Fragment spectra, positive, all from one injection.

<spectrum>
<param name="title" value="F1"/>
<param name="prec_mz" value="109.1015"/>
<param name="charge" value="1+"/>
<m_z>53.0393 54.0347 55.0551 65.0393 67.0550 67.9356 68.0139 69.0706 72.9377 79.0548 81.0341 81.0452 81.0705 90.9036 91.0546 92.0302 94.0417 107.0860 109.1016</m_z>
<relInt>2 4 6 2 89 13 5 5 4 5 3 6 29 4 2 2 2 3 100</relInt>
<label>"" "" "C4H7+ (C4H6 lost)" "" "C5H7+ (C3H6 lost)" "" "" "C5H9+ (C3H4 lost)" "" "C6H7+ (C2H6 lost)" "" "" "C6H9+ (C2H4 lost)" "" "" "" "" "" "C8H13+ precursor"</label>
</spectrum>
Ion formula C8H13+; adduct and structure open. It comes off at 161 s.

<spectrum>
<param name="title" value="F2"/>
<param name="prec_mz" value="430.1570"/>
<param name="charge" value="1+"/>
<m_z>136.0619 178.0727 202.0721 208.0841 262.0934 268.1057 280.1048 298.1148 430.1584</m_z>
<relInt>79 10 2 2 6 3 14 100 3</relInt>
<label>"" "" "" "" "C10H16NO7+" "" "" "C10H20NO9+" "C16H24N5O9+ precursor"</label>
</spectrum>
Likely formula C16H23N5O9 ([M+H]+, ion C16H24N5O9+). It comes off at 161 s.
Chance of each structure for C16H23N5O9 [M+H]+: OCC1OC(Nc2ncnc3c2ncn3C2OC(CO)C(O)C2O)C(O)C(O)C1O (in silico): 10% | N=C1N=CN=C2N(C3OC(CO)C(O)C3O)C=NC12C1OC(CO)C(O)C(O)C1O: 7% | O=C(CNc1ncnc2c1ncn2C1OC(CO)C(O)C1O)C(O)C(O)C(O)CO (in silico): 3% | other: 80%

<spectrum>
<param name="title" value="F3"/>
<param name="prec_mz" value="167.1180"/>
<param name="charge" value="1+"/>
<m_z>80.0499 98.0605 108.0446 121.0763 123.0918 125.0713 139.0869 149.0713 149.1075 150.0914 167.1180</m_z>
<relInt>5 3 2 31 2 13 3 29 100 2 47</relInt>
<label>"C5H6N+ (C4H9NO lost)" "" "" "C7H9N2+ (C2H6O lost)" "" "C6H9N2O+ (C3H6 lost)" "" "" "C9H13N2+ (H2O lost)" "" "C9H15N2O+ precursor"</label>
</spectrum>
Likely formula C9H14N2O ([M+H]+, ion C9H15N2O+). It comes off at 163 s.

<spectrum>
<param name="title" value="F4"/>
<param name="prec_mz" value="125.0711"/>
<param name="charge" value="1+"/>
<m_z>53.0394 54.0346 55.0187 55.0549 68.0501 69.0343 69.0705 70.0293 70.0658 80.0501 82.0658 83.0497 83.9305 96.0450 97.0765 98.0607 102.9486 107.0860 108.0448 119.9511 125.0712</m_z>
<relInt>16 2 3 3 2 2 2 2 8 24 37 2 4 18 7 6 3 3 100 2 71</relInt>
<label>"C4H5+ (C2H4N2O lost)" "" "" "" "" "" "" "" "C4H8N+ (C2HNO lost)" "C5H6N+ (CH3NO lost)" "C5H8N+ (HNCO lost)" "" "" "C5H6NO+ (CH3N lost)" "C5H9N2+ (CO lost)" "C5H8NO+ (HCN lost)" "" "" "C6H6NO+ (NH3 lost)" "" "C6H9N2O+ precursor"</label>
</spectrum>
Ion formula C6H9N2O+; adduct and structure open. It comes off at 163 s.

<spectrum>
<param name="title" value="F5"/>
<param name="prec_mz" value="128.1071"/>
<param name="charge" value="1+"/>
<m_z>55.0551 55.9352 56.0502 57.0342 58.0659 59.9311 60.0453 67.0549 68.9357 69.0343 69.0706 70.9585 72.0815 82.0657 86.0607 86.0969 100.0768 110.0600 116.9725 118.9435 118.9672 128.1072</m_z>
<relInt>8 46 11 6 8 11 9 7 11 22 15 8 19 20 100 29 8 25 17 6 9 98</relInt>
<label>"C4H7+ (C3H7NO lost)" "" "C3H6N+ (C4H8O lost)" "C3H5O+ (C4H9N lost)" "C3H8N+ (C4H6O lost)" "" "C2H6NO+ (C5H8 lost)" "C5H7+ (C2H7NO lost)" "" "C4H5O+ (C3H9N lost)" "C5H9+ (C2H5NO lost)" "" "C4H10N+ (C3H4O lost)" "C5H8N+ (C2H6O lost)" "C4H8NO+ (C3H6 lost)" "C5H12N+ (C2H2O lost)" "C5H10NO+ (C2H4 lost)" "" "" "" "" "C7H14NO+ precursor"</label>
</spectrum>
Ion formula C7H14NO+; adduct and structure open. It comes off at 164 s.

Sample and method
Organism or sample type: Caenorhabditis elegans
Mass spectrometer: Q Exactive HF
Material: spent medium (exo-metabolome)
Method: MS2 acquisition: top5
Genotype: glo-1 null mutant
Dataset: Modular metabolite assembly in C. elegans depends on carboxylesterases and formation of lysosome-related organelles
